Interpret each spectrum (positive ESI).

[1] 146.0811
67.0432 31
72.0813 31
82.0656 999 <C5H8N+ (loss of CH2O2 + H2O)>
83.0698 43
100.0757 924 <C5H10NO+ (loss of CH2O2)>
101.0787 57
146.0804 108 <C6H12NO3+ (precursor)>
ID: Composition C6H12NO3+; not identified further. Class: Carboxylic acids and derivatives. Retention time: 0.3 min.

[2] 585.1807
123.0445 343 <C7H7O2+>
139.0386 999 <C7H7O3+>
163.0385 284 <C9H7O3+>
165.0540 244 <C9H9O3+>
181.0496 411 <C9H9O4+>
235.0605 175 <C12H11O5+>
271.0809 433 <C12H15O7+>
291.0862 502 <C15H15O6+>
292.0904 125
315.0862 120 <C17H15O6+>
ID: Likely formula C26H32O15 ([M+H]+, ion C26H33O15+). Class: Flavonoids. Retention time: 2.9 min.

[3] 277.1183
101.0243 46
132.0454 148
132.0801 456 <C9H10N+ (loss of C5H7NO4)>
142.0648 77 <C10H8N+ (loss of C4H9NO4)>
160.0756 999 <C10H10NO+ (loss of C4H7NO3)>
161.0757 60
177.1000 49
213.1034 68
231.1119 37
241.0976 81 <C14H13N2O2+ (loss of 2 H2O)>
ID: Likely formula C14H16N2O4 ([M+H]+, ion C14H17N2O4+). Retention time: 3.3 min.
Chance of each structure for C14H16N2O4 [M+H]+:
  Bufobutanoic Acid, O=C(O)CCC(=O)NCCc1c[nH]c2ccc(O)cc12 (13%)
  none of these (87%)

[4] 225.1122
91.0544 377 <C7H7+ (loss of C5H10O4)>
105.0697 545 <C8H9+ (loss of C4H8O4)>
117.0695 209 <C9H9+ (loss of C3H8O4)>
119.0854 842 <C9H11+ (loss of C3H6O4)>
128.0611 171 <C10H8+•>
133.0637 152
133.1009 504 <C10H13+ (loss of C2H4O4)>
143.0842 250
147.0805 811 <C10H11O+ (loss of C2H6O3)>
161.0956 999 <C11H13O+ (loss of CH2O2 + H2O)>
ID: Likely formula C12H16O4 ([M+H]+, ion C12H17O4+). Retention time: 3.5 min.

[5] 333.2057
109.1013 185 <C8H13+>
137.0969 290 <C9H13O+ (loss of C11H16O3)>
155.0858 213 <C12H11+ (loss of C8H18O4)>
159.1161 209 <C12H15+ (loss of C8H14O4)>
211.1485 244 <C16H19+ (loss of C4H10O4)>
241.1954 495 <C18H25+ (loss of C2H4O4)>
251.1790 639 <C19H23+ (loss of CH6O4)>
259.2055 240 <C18H27O+ (loss of C2H2O3)>
269.1889 999 <C19H25O+ (loss of CH2O2 + H2O)>
287.2000 644 <C19H27O2+ (loss of CH2O2)>
ID: Composition C20H29O4+; not identified further. Retention time: 3.7 min.

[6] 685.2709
137.0598 127 <C8H9O2+>
163.0757 55 <C10H11O2+>
189.0901 57 <C12H13O2+>
219.1009 999 <C13H15O3+>
220.1050 160
295.1324 41 <C19H19O3+>
327.1608 43
ID: Composition C32H45O16+; not identified further. Class: Lignan glycosides. Retention time: 3.7 min.
Chance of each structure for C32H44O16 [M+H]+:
  Clemastanin B, COc1cc(CC2COC(c3ccc(OC4OC(CO)C(O)C(O)C4O)c(OC)c3)C2CO)ccc1OC1OC(CO)C(O)C(O)C1O (12%)
  none of these (88%)

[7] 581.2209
139.0375 37
163.0376 35
287.0576 37
287.1254 999 <C15H20NaO4+>
288.1291 168
317.0842 611 <C11H18NaO9+>
318.0860 71
409.0951 32
581.2213 453 <C26H38NaO13+ (precursor)>
ID: Likely formula C26H38O13 ([M+Na]+, ion C26H38NaO13+). Retention time: 3.8 min.

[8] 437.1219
119.0485 78 <C8H7O+>
123.0444 545 <C7H7O2+>
139.0382 999 <C7H7O3+>
140.0433 49
147.0438 338 <C9H7O2+>
151.0404 104
273.0814 75
ID: Likely formula C24H20O8 ([M+H]+, ion C24H21O8+). Class: Flavonoids. Retention time: 4.5 min.
Chance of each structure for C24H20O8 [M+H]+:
  O=C(C=Cc1ccc(O)cc1)OC1Cc2c(O)cc(O)cc2OC1c1ccc(O)c(O)c1 (in silico) (20%)
  none of these (80%)

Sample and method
Source given for the study: food metagenome
MS platform: maXis
This injection: material: Cashew_nuts_NFS; setting: solid material, frozen; food category: food_source_plant; extract: ethanol-water (19:1); method: C18 reverse phase UHPLC, ESI positive, Bruker maXis impact HD
Study: GFOP - Food - Beverage - Data set 1
